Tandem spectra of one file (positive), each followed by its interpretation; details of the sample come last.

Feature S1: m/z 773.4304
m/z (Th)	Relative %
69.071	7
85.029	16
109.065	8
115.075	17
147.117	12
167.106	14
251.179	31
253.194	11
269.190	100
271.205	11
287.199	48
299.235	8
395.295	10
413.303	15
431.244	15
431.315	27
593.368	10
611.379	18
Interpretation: C39H65O15+; most likely C39H64O15 as [M+H]+. No structure assigned. (p = 0.97). Retention 4.6 min.
Peak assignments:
- m/z 69.071 C5H9+
- m/z 85.029 C4H5O2+
- m/z 109.065 C7H9O+
- m/z 115.075 C6H11O2+
- m/z 147.117 C11H15+
- m/z 167.106 C10H15O2+
- m/z 251.179 C19H23+
- m/z 253.194 C19H25+
- m/z 269.190 C19H25O+
- m/z 271.205 C19H27O+
- m/z 287.199 C19H27O2+
- m/z 395.295 C27H39O2+
- m/z 431.244 C25H35O6+
- m/z 431.315 C27H43O4+
- m/z 593.368 C33H53O9+
- m/z 611.379 C33H55O10+

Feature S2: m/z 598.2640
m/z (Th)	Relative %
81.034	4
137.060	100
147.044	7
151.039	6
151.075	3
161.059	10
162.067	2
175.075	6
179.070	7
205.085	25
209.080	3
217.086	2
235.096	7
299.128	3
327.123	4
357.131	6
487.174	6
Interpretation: C32H40NO10+; most likely C32H36O10 as [M+NH4]+. No structure assigned. (p = 0.95). Retention 4.7 min.
Peak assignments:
- m/z 81.034 C5H5O+
- m/z 137.060 C8H9O2+
- m/z 147.044 C9H7O2+
- m/z 151.039 C8H7O3+
- m/z 161.059 C10H9O2+
- m/z 175.075 C11H11O2+
- m/z 179.070 C10H11O3+
- m/z 205.085 C12H13O3+
- m/z 235.096 C13H15O4+
- m/z 487.174 C29H27O7+

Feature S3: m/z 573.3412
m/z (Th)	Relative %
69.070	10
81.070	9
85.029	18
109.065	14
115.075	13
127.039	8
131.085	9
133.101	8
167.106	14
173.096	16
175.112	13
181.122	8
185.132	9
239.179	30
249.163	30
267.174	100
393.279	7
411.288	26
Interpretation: Composition C33H49O8+; not identified further. (p = 0.99). Retention 4.7 min.
Peak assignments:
- m/z 69.070 C5H9+
- m/z 81.070 C6H9+
- m/z 85.029 C4H5O2+
- m/z 109.065 C7H9O+
- m/z 115.075 C6H11O2+
- m/z 127.039 C6H7O3+
- m/z 131.085 C10H11+
- m/z 133.101 C10H13+
- m/z 167.106 C10H15O2+
- m/z 173.096 C12H13O+
- m/z 175.112 C12H15O+
- m/z 181.122 C11H17O2+
- m/z 185.132 C14H17+
- m/z 239.179 C18H23+
- m/z 249.163 C19H21+
- m/z 267.174 C19H23O+
- m/z 393.279 C27H37O2+
- m/z 411.288 C27H39O3+

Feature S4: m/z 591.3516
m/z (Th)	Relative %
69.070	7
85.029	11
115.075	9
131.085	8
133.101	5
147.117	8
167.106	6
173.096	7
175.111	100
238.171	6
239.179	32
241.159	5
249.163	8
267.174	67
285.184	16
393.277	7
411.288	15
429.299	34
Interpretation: Composition C33H51O9+; not identified further. Class: Steroids and steroid derivatives. (p = 1.00). Retention 4.7 min.
Peak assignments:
- m/z 69.070 C5H9+
- m/z 85.029 C4H5O2+
- m/z 115.075 C6H11O2+
- m/z 131.085 C10H11+
- m/z 133.101 C10H13+
- m/z 147.117 C11H15+
- m/z 167.106 C10H15O2+
- m/z 173.096 C12H13O+
- m/z 175.111 C12H15O+
- m/z 239.179 C18H23+
- m/z 241.159 C17H21O+
- m/z 249.163 C19H21+
- m/z 267.174 C19H23O+
- m/z 285.184 C19H25O2+
- m/z 411.288 C27H39O3+
- m/z 429.299 C27H41O4+

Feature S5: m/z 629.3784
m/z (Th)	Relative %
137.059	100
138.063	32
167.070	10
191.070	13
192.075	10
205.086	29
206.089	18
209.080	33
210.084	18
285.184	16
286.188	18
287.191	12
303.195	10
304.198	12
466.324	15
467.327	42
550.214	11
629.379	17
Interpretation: Unassigned. Retention 4.7 min.

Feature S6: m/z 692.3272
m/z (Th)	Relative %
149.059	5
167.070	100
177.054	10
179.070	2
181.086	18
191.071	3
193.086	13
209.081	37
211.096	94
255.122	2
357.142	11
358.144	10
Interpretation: C35H50NO13+; most likely C35H46O13 as [M+NH4]+. No structure assigned. (p = 0.96). Retention 4.8 min.
Peak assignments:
- m/z 149.059 C9H9O2+
- m/z 167.070 C9H11O3+
- m/z 177.054 C10H9O3+
- m/z 181.086 C10H13O3+
- m/z 193.086 C11H13O3+
- m/z 209.081 C11H13O4+
- m/z 211.096 C11H15O4+
- m/z 357.142 C16H23NO8+•
- m/z 358.144 C23H20NO3+

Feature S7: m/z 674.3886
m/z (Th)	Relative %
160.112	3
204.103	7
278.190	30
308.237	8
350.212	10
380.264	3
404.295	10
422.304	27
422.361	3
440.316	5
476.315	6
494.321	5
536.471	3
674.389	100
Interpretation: Unknown. Retention 4.8 min.

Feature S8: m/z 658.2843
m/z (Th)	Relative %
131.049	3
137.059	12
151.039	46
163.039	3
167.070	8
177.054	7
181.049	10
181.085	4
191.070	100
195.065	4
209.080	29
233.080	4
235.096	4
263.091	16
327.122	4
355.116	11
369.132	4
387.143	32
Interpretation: C34H44NO12+; most likely C34H40O12 as [M+NH4]+. No structure assigned. (p = 0.98). Retention 4.9 min.
Peak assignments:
- m/z 137.059 C8H9O2+
- m/z 151.039 C8H7O3+
- m/z 167.070 C9H11O3+
- m/z 177.054 C10H9O3+
- m/z 181.049 C9H9O4+
- m/z 191.070 C11H11O3+
- m/z 209.080 C11H13O4+
- m/z 233.080 C13H13O4+
- m/z 235.096 C13H15O4+
- m/z 263.091 C14H15O5+
- m/z 327.122 C19H19O5+
- m/z 355.116 C20H19O6+
- m/z 369.132 C21H21O6+
- m/z 387.143 C21H23O7+

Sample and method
Species: Clivia miniata
Mass spectrometer: Orbitrap Fusion
Sample: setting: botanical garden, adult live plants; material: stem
Data set: UM Matthaei botanical garden & Herbarium
